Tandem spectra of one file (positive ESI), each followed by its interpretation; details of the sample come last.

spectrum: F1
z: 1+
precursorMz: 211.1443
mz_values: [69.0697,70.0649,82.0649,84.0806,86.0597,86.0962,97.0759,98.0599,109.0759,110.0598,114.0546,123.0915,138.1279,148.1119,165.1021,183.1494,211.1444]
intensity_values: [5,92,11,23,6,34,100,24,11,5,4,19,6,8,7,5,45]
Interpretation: Ion formula C11H19N2O2+; adduct and structure open. Eluted at 200 s.
Ranked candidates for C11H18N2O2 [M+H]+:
Cyclo(proline-leucine), CC(C)CC1NC(=O)C2CCCN2C1=O 0.46
something else 0.54
Peak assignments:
69.0697 = C5H9+
70.0649 = C4H8N+
82.0649 = C5H8N+
84.0806 = C5H10N+
86.0597 = C4H8NO+
86.0962 = C5H12N+
97.0759 = C5H9N2+
98.0599 = C5H8NO+
109.0759 = C6H9N2+
110.0598 = C6H8NO+
114.0546 = C5H8NO2+ (loss of C6H11N)
123.0915 = C7H11N2+ (loss of C4H8O2)
138.1279 = C9H16N+ (loss of C2H3NO2)
148.1119 = C10H14N+ (loss of CH5NO2)
165.1021 = C9H13N2O+ (loss of C2H6O)
183.1494 = C10H19N2O+ (loss of CO)
211.1444 = precursor

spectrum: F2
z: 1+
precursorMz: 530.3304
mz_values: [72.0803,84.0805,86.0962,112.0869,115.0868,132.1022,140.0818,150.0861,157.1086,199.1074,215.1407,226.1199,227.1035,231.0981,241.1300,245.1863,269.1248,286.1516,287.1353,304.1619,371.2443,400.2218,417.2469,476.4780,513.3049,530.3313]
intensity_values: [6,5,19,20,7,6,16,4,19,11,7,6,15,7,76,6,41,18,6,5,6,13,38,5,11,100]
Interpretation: C23H44N7O7+; most likely C23H43N7O7 as [M+H]+. No structure assigned. Eluted at 201 s.
Peak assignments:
72.0803 = C4H10N+
84.0805 = C5H10N+
86.0962 = C5H12N+
112.0869 = C5H10N3+
115.0868 = C5H11N2O+
132.1022 = C6H14NO2+
140.0818 = C6H10N3O+
157.1086 = C6H13N4O+
199.1074 = C9H15N2O3+
227.1035 = C11H11N6+
241.1300 = C10H17N4O3+
245.1863 = C12H25N2O3+
269.1248 = C11H17N4O4+
286.1516 = C11H20N5O4+
287.1353 = C11H19N4O5+
304.1619 = C11H22N5O5+
371.2443 = C21H31N4O2+
530.3313 = precursor

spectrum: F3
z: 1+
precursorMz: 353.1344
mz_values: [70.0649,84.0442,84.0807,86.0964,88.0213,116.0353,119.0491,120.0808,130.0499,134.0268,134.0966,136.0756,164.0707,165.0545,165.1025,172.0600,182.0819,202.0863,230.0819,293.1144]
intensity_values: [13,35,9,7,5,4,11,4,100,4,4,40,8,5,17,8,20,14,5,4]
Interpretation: C16H21N2O7+; most likely C16H20N2O7 as [M+H]+. No structure assigned. Class: Carboxylic acids and derivatives. Eluted at 198 s.
Ranked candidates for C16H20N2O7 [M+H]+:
CC(=O)NC(CCC(=O)NC(Cc1ccc(O)cc1)C(=O)O)C(=O)O (in silico) 0.21
something else 0.79
Peak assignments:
70.0649 = C4H8N+
84.0442 = C4H6NO+
84.0807 = C5H10N+
86.0964 = C5H12N+
119.0491 = C8H7O+
120.0808 = C8H10N+
130.0499 = C5H8NO3+
134.0966 = C9H12N+
136.0756 = C8H10NO+
164.0707 = C9H10NO2+
165.0545 = C9H9O3+
165.1025 = C9H13N2O+
172.0600 = C7H10NO4+
182.0819 = C9H12NO3+
202.0863 = C12H12NO2+
230.0819 = C13H12NO3+

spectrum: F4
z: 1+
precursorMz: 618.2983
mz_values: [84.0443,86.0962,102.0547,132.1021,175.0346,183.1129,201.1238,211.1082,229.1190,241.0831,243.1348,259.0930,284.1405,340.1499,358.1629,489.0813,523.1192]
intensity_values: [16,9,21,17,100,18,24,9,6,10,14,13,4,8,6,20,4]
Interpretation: C26H44N5O12+; most likely C26H43N5O12 as [M+H]+. No structure assigned. Eluted at 200 s.
Peak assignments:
84.0443 = C4H6NO+
86.0962 = C5H12N+
102.0547 = C4H8NO2+
132.1021 = C6H14NO2+
175.0346 = C5H7N2O5+
183.1129 = C9H15N2O2+
201.1238 = C9H17N2O3+
211.1082 = C10H15N2O3+
229.1190 = C10H17N2O4+
259.0930 = C10H15N2O6+
340.1499 = C15H22N3O6+

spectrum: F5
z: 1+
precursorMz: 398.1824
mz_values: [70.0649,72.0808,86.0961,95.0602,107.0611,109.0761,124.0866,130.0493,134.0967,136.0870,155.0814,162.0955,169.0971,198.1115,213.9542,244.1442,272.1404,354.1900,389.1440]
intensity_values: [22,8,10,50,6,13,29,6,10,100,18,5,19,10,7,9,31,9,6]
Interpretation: Ion formula C20H24N5O4+; adduct and structure open. Eluted at 188 s.
Peak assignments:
70.0649 = C4H8N+
72.0808 = C4H10N+
86.0961 = C5H12N+
95.0602 = C5H7N2+
107.0611 = C6H7N2+
109.0761 = C6H9N2+
124.0866 = C6H10N3+
130.0493 = C5H8NO3+
134.0967 = C9H12N+
136.0870 = C7H10N3+
155.0814 = C7H11N2O2+
169.0971 = C8H13N2O2+
198.1115 = C10H16NO3+
244.1442 = C14H18N3O+
272.1404 = C17H20O3+•

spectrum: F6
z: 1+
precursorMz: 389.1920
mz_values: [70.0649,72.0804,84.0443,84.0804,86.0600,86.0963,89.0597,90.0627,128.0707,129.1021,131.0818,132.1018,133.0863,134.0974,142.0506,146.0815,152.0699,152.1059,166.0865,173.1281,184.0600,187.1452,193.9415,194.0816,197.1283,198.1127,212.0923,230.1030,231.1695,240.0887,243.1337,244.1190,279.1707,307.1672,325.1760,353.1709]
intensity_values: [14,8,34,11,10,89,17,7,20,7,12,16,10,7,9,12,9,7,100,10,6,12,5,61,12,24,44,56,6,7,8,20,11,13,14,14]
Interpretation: C17H29N2O8+; most likely C17H28N2O8 as [M+H]+. No structure assigned. Class: Carboxylic acids and derivatives. Eluted at 195 s.
Peak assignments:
70.0649 = C4H8N+
72.0804 = C4H10N+
84.0443 = C4H6NO+
84.0804 = C5H10N+
86.0600 = C4H8NO+
86.0963 = C5H12N+
89.0597 = C4H9O2+
128.0707 = C6H10NO2+
129.1021 = C6H13N2O+
131.0818 = C5H11N2O2+
132.1018 = C6H14NO2+
133.0863 = C6H13O3+
142.0506 = C6H8NO3+
146.0815 = C6H12NO3+
152.0699 = C8H10NO2+
152.1059 = C9H14NO+
166.0865 = C9H12NO2+
173.1281 = C8H17N2O2+
184.0600 = C8H10NO4+
194.0816 = C10H12NO3+
197.1283 = C10H17N2O2+
198.1127 = C10H16NO3+
212.0923 = C10H14NO4+
230.1030 = C10H16NO5+
231.1695 = C11H23N2O3+
243.1337 = C11H19N2O4+
279.1707 = C15H23N2O3+
325.1760 = C16H25N2O5+ (loss of CH2O2 + H2O)
353.1709 = C17H25N2O6+ (loss of 2 H2O)

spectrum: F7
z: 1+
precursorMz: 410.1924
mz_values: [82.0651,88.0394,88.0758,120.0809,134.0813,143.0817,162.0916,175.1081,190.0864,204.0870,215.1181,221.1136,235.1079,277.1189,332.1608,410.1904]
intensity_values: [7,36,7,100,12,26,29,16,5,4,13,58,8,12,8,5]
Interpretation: C19H28N3O7+; most likely C19H27N3O7 as [M+H]+. No structure assigned. Class: Carboxylic acids and derivatives. Eluted at 198 s.
Peak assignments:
82.0651 = C5H8N+
88.0394 = C3H6NO2+
88.0758 = C4H10NO+
120.0809 = C8H10N+
134.0813 = C5H12NO3+
143.0817 = C6H11N2O2+
162.0916 = C10H12NO+
175.1081 = C7H15N2O3+
190.0864 = C11H12NO2+
204.0870 = C8H14NO5+
215.1181 = C13H15N2O+
221.1136 = C8H17N2O5+
235.1079 = C12H15N2O3+
277.1189 = C14H17N2O4+
332.1608 = C17H22N3O4+ (loss of C2H6O3)
410.1904 = precursor

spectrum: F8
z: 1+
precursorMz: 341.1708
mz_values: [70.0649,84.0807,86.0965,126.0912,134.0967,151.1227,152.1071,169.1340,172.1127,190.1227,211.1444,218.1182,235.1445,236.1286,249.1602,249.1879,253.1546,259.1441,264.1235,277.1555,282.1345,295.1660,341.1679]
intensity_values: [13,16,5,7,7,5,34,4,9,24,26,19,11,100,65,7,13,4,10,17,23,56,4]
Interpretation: C16H25N2O6+; most likely C16H24N2O6 as [M+H]+. No structure assigned. Eluted at 206 s.
Peak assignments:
70.0649 = C4H8N+
84.0807 = C5H10N+
86.0965 = C5H12N+
126.0912 = C7H12NO+
134.0967 = C9H12N+
151.1227 = C9H15N2+
152.1071 = C9H14NO+
169.1340 = C9H17N2O+
172.1127 = C12H14N+
190.1227 = C12H16NO+
211.1444 = C11H19N2O2+
218.1182 = C13H16NO2+
235.1445 = C13H19N2O2+
236.1286 = C13H18NO3+
249.1602 = C14H21N2O2+ (loss of C2H4O4)
253.1546 = C13H21N2O3+ (loss of C3H4O3)
259.1441 = C15H19N2O2+ (loss of CH6O4)
264.1235 = C14H18NO4+ (loss of C2H7NO2)
277.1555 = C15H21N2O3+ (loss of CH2O2 + H2O)
282.1345 = C14H20NO5+ (loss of C2H5NO)
295.1660 = C15H23N2O4+ (loss of CH2O2)
341.1679 = precursor

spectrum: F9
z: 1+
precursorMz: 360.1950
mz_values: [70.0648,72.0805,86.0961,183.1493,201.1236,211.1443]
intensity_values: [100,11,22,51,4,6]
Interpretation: C16H30N3O4S+; most likely C16H29N3O4S as [M+H]+. No structure assigned. Eluted at 198 s.
Ranked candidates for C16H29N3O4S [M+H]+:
Ile-Met-Pro, CCC(C)C(N)C(=O)NC(CCSC)C(=O)N1CCCC1C(=O)O 0.10
something else 0.90
Peak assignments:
70.0648 = C4H8N+
72.0805 = C4H10N+
86.0961 = C5H12N+
183.1493 = C10H19N2O+
201.1236 = C9H17N2O3+
211.1443 = C11H19N2O2+

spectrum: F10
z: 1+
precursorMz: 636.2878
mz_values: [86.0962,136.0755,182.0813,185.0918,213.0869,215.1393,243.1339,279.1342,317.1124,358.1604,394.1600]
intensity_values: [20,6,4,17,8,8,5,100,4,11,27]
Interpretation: C29H42N5O11+; most likely C29H41N5O11 as [M+H]+. No structure assigned. Eluted at 193 s.
Peak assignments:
86.0962 = C5H12N+
136.0755 = C8H10NO+
182.0813 = C9H12NO3+
185.0918 = C8H13N2O3+
213.0869 = C9H13N2O4+
215.1393 = C10H19N2O3+
243.1339 = C11H19N2O4+
279.1342 = C14H19N2O4+
317.1124 = C16H17N2O5+
358.1604 = C15H24N3O7+
394.1600 = C18H24N3O7+

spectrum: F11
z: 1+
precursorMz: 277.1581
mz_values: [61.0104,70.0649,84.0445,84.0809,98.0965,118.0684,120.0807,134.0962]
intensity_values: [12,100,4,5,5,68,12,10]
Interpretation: C12H25N2O3S+; most likely C12H24N2O3S as [M+H]+. No structure assigned. Class: Carboxylic acids and derivatives. Eluted at 197 s.
Peak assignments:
61.0104 = C2H5S+
70.0649 = C4H8N+
84.0445 = C4H6NO+
84.0809 = C5H10N+
98.0965 = C6H12N+
118.0684 = C5H12NS+
120.0807 = C8H10N+
134.0962 = C9H12N+

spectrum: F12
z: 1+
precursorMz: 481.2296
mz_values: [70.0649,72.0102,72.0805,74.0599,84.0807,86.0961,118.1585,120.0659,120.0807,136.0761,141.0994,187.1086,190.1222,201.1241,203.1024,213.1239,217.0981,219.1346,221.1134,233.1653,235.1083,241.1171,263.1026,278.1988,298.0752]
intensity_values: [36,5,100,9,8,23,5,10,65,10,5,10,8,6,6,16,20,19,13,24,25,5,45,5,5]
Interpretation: C22H33N4O8+; most likely C22H32N4O8 as [M+H]+. No structure assigned. Eluted at 193 s.
Ranked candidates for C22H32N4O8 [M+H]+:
CC(C)CC(NC(=O)C(CC(=O)O)NC(=O)C(N)Cc1ccccc1)C(=O)NC(CO)C(=O)O (in silico) 0.10
something else 0.90
Peak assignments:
70.0649 = C4H8N+
72.0805 = C4H10N+
74.0599 = C3H8NO+
84.0807 = C5H10N+
86.0961 = C5H12N+
120.0659 = C4H10NO3+
120.0807 = C8H10N+
136.0761 = C8H10NO+
190.1222 = C12H16NO+
201.1241 = C9H17N2O3+
203.1024 = C8H15N2O4+
213.1239 = C10H17N2O3+
219.1346 = C9H19N2O4+
221.1134 = C8H17N2O5+
233.1653 = C14H21N2O+
235.1083 = C12H15N2O3+
241.1171 = C11H17N2O4+
263.1026 = C13H15N2O4+

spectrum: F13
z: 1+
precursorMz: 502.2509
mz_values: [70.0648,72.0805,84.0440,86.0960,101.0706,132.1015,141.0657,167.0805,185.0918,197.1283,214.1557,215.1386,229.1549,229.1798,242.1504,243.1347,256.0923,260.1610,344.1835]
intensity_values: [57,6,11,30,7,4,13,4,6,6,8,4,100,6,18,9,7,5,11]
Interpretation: C21H36N5O9+; most likely C21H35N5O9 as [M+H]+. No structure assigned. Eluted at 189 s.
Peak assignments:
70.0648 = C4H8N+
72.0805 = C4H10N+
84.0440 = C4H6NO+
86.0960 = C5H12N+
101.0706 = C4H9N2O+
132.1015 = C6H14NO2+
141.0657 = C6H9N2O2+
167.0805 = C8H11N2O2+
185.0918 = C8H13N2O3+
197.1283 = C10H17N2O2+
214.1557 = C10H20N3O2+
215.1386 = C10H19N2O3+
229.1549 = C11H21N2O3+
229.1798 = C13H25O3+
242.1504 = C11H20N3O3+
243.1347 = C11H19N2O4+
256.0923 = C10H14N3O5+
260.1610 = C11H22N3O4+

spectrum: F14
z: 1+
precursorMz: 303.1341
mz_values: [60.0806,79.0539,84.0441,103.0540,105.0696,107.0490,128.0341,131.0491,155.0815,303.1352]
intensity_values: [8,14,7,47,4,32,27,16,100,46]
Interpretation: C16H19N2O4+; most likely C16H18N2O4 as [M+H]+. No structure assigned. Eluted at 200 s.
Peak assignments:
60.0806 = C3H10N+
79.0539 = C6H7+
84.0441 = C4H6NO+
103.0540 = C8H7+
105.0696 = C8H9+
107.0490 = C7H7O+
128.0341 = C5H6NO3+
131.0491 = C9H7O+
155.0815 = C7H11N2O2+
303.1352 = precursor

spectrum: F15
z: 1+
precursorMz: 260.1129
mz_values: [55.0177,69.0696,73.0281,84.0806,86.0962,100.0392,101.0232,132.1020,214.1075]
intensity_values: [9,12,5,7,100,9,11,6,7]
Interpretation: C11H18NO6+; most likely C11H17NO6 as [M+H]+. No structure assigned. Class: Carboxylic acids and derivatives. Eluted at 193 s.
Peak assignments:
55.0177 = C3H3O+
69.0696 = C5H9+
73.0281 = C3H5O2+
84.0806 = C5H10N+
86.0962 = C5H12N+
100.0392 = C4H6NO2+
101.0232 = C4H5O3+
132.1020 = C6H14NO2+
214.1075 = C10H16NO4+ (loss of CH2O2)

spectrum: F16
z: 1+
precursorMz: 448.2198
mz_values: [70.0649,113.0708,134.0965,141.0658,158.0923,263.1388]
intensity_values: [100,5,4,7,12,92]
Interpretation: C21H30N5O6+; most likely C21H29N5O6 as [M+H]+. No structure assigned. Class: Polypeptides. Eluted at 206 s.
Ranked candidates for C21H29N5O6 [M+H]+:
CC(NC(=O)C(N)CC(N)=O)C(=O)N1CCCC1C(=O)NC(Cc1ccccc1)C(=O)O (in silico) 0.13
NCC(=O)NC(CCC(N)=O)C(=O)N1CCCC1C(=O)NC(Cc1ccccc1)C(=O)O 0.10
something else 0.77
Peak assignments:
70.0649 = C4H8N+
113.0708 = C5H9N2O+
134.0965 = C9H12N+
141.0658 = C6H9N2O2+
158.0923 = C6H12N3O2+
263.1388 = C14H19N2O3+

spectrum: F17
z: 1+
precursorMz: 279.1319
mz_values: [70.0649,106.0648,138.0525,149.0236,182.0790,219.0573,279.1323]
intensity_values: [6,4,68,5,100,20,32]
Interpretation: C12H20N2NaO4+; most likely C12H20N2O4 as [M+Na]+. No structure assigned. Class: Carboxylic acids and derivatives. Eluted at 204 s.
Ranked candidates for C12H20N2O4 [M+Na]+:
CC(=O)NC(C(=O)N1CCCC1C(=O)O)C(C)C 0.26
something else 0.74
Peak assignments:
70.0649 = C4H8N+
106.0648 = C7H8N+
138.0525 = C5H9NNaO2+
149.0236 = C8H5O3+
182.0790 = C7H13NNaO3+ (loss of C5H7NO)
279.1323 = precursor

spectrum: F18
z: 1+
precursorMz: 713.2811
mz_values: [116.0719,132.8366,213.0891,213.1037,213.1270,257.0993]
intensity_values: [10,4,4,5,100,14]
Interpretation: No annotation. Eluted at 190 s.

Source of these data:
Organism: Amycolatopsis japonicum
Instrument: Orbitrap ID-X
Preparation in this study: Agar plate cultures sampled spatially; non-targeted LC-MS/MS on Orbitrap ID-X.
Genotype: EDDS gene deletion mutant
Setting: agar plate
Title: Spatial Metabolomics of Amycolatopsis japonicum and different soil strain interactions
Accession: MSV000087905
